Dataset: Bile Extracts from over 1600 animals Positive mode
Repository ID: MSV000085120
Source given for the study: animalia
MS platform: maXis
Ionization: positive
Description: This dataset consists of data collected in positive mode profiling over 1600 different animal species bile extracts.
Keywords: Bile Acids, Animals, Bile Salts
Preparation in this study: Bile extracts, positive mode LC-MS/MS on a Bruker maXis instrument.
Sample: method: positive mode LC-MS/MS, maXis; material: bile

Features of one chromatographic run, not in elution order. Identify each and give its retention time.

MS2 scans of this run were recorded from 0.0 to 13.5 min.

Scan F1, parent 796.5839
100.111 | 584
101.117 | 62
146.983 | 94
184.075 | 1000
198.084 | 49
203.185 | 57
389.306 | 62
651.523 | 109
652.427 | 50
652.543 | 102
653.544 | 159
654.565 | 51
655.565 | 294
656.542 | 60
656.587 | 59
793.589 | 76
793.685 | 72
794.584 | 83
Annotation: Composition C45H83NO8P+; not identified further. Likely class: Glycerophospholipids. Estimated probability 0.98. RT 8.7 min.
Assigned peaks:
- 655.565: C43H75O4+
- 652.543: C39H75NO4P+
- 652.427: C36H63NO7P+
- 389.306: C25H41O3+
- 146.983: C4H4O4P+
- 100.111: C6H14N+

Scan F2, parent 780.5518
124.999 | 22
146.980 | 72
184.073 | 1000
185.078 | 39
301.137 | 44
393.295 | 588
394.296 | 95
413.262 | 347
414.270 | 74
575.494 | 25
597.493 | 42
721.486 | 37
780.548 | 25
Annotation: Likely formula C44H78NO8P ([M+H]+, ion C44H79NO8P+). Likely class: Glycerophospholipids. Estimated probability 0.96. RT 8.1 min.
Assigned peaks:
- 780.548: C44H79NO8P+ precursor
- 184.073: C5H15NO4P+

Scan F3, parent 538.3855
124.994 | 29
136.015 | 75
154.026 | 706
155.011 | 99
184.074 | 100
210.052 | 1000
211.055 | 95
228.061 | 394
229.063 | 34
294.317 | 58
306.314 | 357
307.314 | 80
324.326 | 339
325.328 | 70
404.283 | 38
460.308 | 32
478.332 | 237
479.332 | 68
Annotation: Likely formula C27H56NO7P ([M+H]+, ion C27H57NO7P+). Likely class: Glycerophospholipids. Estimated probability 0.91. RT 6.7 min.
Assigned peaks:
- 478.332: C24H49NO6P+
- 324.326: C21H42NO+
- 306.314: C21H40N+
- 294.317: C20H40N+
- 228.061: C6H15NO6P+
- 210.052: C6H13NO5P+
- 155.011: C3H8O5P+
- 154.026: C3H9NO4P+
- 136.015: C3H7NO3P+
Possible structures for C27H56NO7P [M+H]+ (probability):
- 7% CCCCCCC=CCCCCCCCCCCCC(COCC(O)COP(=O)(O)OCCN)OC (in silico)
- 3% CCCCCCCCCCCCCCCCC(=O)COCC(COP(=O)([O-])OCC[N+](C)(C)C)OC
- 90% something else

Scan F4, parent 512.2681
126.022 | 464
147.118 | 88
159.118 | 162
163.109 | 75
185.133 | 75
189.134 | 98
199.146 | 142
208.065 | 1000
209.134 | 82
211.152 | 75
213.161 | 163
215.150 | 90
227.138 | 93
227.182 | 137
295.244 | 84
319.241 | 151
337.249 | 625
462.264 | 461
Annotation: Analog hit: (((3a,7a,14a)-3,7,14-trihydroxy-24-oxocholan-24-yl)amino)ethanesulfonic acid | CC(CCC(=O)NCCS(=O)(=O)O)C1CCC2(O)C3C(O)CC4CC(O)CCC4(C)C3CCC12C | [M+H-H2O]+ | delta +13.9793 | +O -H2. Ion formula C26H42NO7S+. The link is tentative. RT 4.0 min.
Assigned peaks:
- 337.249: C24H33O+
- 319.241: C24H31+
- 227.182: C14H27S+
- 211.152: C13H23S+
- 208.065: C7H14NO4S+
- 185.133: C14H17+
- 159.118: C12H15+
- 147.118: C11H15+
- 126.022: C2H8NO3S+

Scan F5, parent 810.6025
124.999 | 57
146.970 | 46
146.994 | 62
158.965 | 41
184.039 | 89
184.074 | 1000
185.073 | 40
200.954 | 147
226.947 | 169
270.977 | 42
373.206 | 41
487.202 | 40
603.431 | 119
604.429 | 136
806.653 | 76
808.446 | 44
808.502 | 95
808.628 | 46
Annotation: Fragments are those of a phosphatidylcholine. Mass fits PC 38:4, C46H84NO8P, as [M+H]+. RT 10.3 min.
Assigned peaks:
- 604.429: C32H63NO7P+
- 184.039: C11H6NO2+
- 124.999: C2H6O4P+

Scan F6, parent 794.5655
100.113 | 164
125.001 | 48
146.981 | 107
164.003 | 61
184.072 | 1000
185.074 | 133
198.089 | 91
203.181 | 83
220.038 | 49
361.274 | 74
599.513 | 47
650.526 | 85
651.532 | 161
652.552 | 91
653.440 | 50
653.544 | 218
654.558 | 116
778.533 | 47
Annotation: Composition C45H81NO8P+; not identified further. Likely class: Glycerophospholipids. Estimated probability 0.97. RT 7.9 min.
Assigned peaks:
- 778.533: C44H77NO8P+
- 654.558: C39H77NO4P+
- 650.526: C39H73NO4P+
- 361.274: C23H37O3+
- 203.181: C15H23+
- 184.072: C5H15NO4P+
- 100.113: C6H14N+
